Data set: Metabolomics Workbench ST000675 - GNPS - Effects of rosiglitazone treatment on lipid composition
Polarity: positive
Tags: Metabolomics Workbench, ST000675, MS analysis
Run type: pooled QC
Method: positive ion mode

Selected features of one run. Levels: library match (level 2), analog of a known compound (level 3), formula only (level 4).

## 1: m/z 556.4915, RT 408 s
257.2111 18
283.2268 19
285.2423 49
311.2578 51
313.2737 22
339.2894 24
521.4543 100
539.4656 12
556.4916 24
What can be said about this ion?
DG 30:1, C33H62O5, [M+NH4]+; diacylglycerol by its class-specific fragments. Sum composition; the individual chains are not resolved.
Peaks: 556.4916 = precursor; 539.4656 = C33H63O5+; 521.4543 = C33H61O4+; 339.2894 = C21H39O3+; 313.2737 = C19H37O3+; 311.2578 = C19H35O3+; 285.2423 = C17H33O3+; 283.2268 = C17H31O3+; 257.2111 = C15H29O3+

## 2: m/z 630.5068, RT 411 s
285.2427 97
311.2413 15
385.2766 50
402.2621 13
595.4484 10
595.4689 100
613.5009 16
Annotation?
Lipid: DG 14:0_22:6 (C39H64O5, [M+NH4]+). Double-bond positions are not determined.
Peaks: 595.4689 = C39H63O4+; 402.2621 = C24H36NO4+; 285.2427 = C17H33O3+

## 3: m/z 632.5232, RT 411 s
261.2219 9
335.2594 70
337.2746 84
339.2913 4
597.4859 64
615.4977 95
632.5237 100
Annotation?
diacylglycerol; DG 18:2_18:3; C39H66O5; [M+NH4]+.
Peaks: 632.5237 = precursor; 615.4977 = C39H67O5+; 597.4859 = C39H65O4+; 337.2746 = C21H37O3+; 335.2594 = C21H35O3+; 261.2219 = C18H29O+

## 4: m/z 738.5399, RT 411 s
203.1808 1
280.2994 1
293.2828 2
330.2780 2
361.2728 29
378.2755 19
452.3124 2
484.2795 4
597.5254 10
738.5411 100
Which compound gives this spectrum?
Likely formula C42H76NO7P ([M+H]+, ion C42H77NO7P+). Likely class: Glycerophospholipids.
Peaks: 738.5411 = precursor; 597.5254 = C40H69O3+; 484.2795 = C25H43NO6P+; 452.3124 = C22H47NO6P+; 378.2755 = C19H41NO4P+; 361.2728 = C23H37O3+; 330.2780 = C22H36NO+; 293.2828 = C20H37O+; 280.2994 = C19H38N+

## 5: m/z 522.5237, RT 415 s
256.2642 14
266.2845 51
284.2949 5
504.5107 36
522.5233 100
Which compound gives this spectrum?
Ion formula C34H68NO2+; adduct and structure open.
Peaks: 522.5233 = precursor; 504.5107 = C34H66NO+; 284.2949 = C18H38NO+; 266.2845 = C18H36N+; 256.2642 = C16H34NO+

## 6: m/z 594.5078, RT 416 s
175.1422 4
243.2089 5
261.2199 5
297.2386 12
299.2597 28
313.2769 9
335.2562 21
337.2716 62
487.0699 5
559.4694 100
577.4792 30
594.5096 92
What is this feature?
[M+NH4]+ of DG 33:3, C36H64O5 (rule-based lipid annotation). Sum composition; the individual chains are not resolved.
Peaks: 594.5096 = precursor; 577.4792 = C36H65O5+; 559.4694 = C36H63O4+; 337.2716 = C21H37O3+; 335.2562 = C21H35O3+; 299.2597 = C18H35O3+; 261.2199 = C18H29O+

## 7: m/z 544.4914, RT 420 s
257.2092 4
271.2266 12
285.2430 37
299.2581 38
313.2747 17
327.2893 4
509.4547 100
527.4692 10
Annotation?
Lipid: DG 29:0 (C32H62O5, [M+NH4]+). Sum composition; the individual chains are not resolved.
Peaks: 527.4692 = C32H63O5+; 509.4547 = C32H61O4+; 327.2893 = C20H39O3+; 313.2747 = C19H37O3+; 299.2581 = C18H35O3+; 285.2430 = C17H33O3+; 271.2266 = C16H31O3+

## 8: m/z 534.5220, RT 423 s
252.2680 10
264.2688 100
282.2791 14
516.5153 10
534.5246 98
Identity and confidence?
Ion formula C35H68NO2+; adduct and structure open. Likely class: Sphingolipids.
Peaks: 534.5246 = precursor; 516.5153 = C35H66NO+; 282.2791 = C18H36NO+; 264.2688 = C18H34N+; 252.2680 = C17H34N+

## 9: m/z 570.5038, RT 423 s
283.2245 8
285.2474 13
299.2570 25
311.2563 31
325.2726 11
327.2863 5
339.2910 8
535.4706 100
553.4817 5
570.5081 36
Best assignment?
diacylglycerol; DG 31:1; C34H64O5; [M+NH4]+. Sum composition; the individual chains are not resolved.
Peaks: 570.5081 = precursor; 553.4817 = C34H65O5+; 535.4706 = C34H63O4+; 339.2910 = C21H39O3+; 325.2726 = C20H37O3+; 311.2563 = C19H35O3+; 299.2570 = C18H35O3+

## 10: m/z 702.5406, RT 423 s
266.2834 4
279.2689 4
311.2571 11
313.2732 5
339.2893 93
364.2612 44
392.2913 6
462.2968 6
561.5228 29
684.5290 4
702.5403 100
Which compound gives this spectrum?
Likely formula C39H76NO7P ([M+H]+, ion C39H77NO7P+). Likely class: Glycerophospholipids.
Peaks: 702.5403 = precursor; 684.5290 = C39H75NO6P+; 561.5228 = C37H69O3+; 462.2968 = C23H45NO6P+; 392.2913 = C20H43NO4P+; 339.2893 = C21H39O3+; 313.2732 = C19H37O3+; 311.2571 = C19H35O3+; 279.2689 = C19H35O+; 266.2834 = C18H36N+

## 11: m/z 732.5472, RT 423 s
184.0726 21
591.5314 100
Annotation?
Ion formula C40H79NO8P+; adduct and structure open. Likely class: Glycerophospholipids.
Peaks: 591.5314 = C38H71O4+; 184.0726 = C5H15NO4P+

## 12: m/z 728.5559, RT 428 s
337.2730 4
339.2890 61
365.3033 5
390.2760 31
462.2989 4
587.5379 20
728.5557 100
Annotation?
Likely formula C41H78NO7P ([M+H]+, ion C41H79NO7P+). Likely class: Glycerophospholipids.
Peaks: 728.5557 = precursor; 587.5379 = C39H71O3+; 462.2989 = C23H45NO6P+; 390.2760 = C20H41NO4P+; 365.3033 = C23H41O3+; 339.2890 = C21H39O3+; 337.2730 = C21H37O3+

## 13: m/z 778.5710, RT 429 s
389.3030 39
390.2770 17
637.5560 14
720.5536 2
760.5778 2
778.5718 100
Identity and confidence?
Likely formula C45H80NO7P ([M+H]+, ion C45H81NO7P+). Likely class: Glycerophospholipids.
Peaks: 778.5718 = precursor; 637.5560 = C43H73O3+; 389.3030 = C25H41O3+

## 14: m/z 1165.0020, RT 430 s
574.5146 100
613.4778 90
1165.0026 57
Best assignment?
Unassigned.

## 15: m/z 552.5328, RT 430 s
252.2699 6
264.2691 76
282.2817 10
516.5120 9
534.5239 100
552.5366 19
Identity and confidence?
Lipid: Cer 18:1;O2/17:0 (C35H69NO3, [M+H]+).
Peaks: 552.5366 = precursor; 534.5239 = C35H68NO2+; 516.5120 = C35H66NO+; 264.2691 = C18H34N+; 252.2699 = C17H34N+

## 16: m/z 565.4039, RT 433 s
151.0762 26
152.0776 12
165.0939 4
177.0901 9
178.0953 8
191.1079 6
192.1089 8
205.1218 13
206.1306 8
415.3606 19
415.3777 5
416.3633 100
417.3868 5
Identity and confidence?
No annotation.

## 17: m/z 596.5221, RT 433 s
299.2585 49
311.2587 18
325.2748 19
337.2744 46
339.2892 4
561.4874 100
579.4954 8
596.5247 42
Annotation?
Lipid: DG 33:2 (C36H66O5, [M+NH4]+). Only the total of carbons and double bonds is known.
Peaks: 596.5247 = precursor; 579.4954 = C36H67O5+; 561.4874 = C36H65O4+; 339.2892 = C21H39O3+; 337.2744 = C21H37O3+; 325.2748 = C20H37O3+; 311.2587 = C19H35O3+; 299.2585 = C18H35O3+

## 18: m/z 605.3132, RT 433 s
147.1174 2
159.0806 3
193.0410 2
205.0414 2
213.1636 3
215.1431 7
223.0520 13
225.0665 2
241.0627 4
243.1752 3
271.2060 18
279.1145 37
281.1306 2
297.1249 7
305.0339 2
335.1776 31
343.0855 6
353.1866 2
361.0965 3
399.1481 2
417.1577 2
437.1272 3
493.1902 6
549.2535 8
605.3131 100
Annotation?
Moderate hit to Bis (2,4-di-tert-butylphenyl) pentaerythritol diphosphite, CC(C)(C)c1ccc(OP2OCC3(CO2)COP(Oc2ccc(C(C)(C)C)cc2C(C)(C)C)OC3)c(C(C)(C)C)c1; C33H50O6P2 as [M+H]+. The formula is firmer than the structure.
Peaks: 605.3131 = precursor; 335.1776 = C19H28O3P+; 279.1145 = C15H20O3P+; 271.2060 = C19H27O+; 243.1752 = C17H23O+; 223.0520 = C11H12O3P+; 215.1431 = C15H19O+; 213.1636 = C16H21+; 159.0806 = C11H11O+
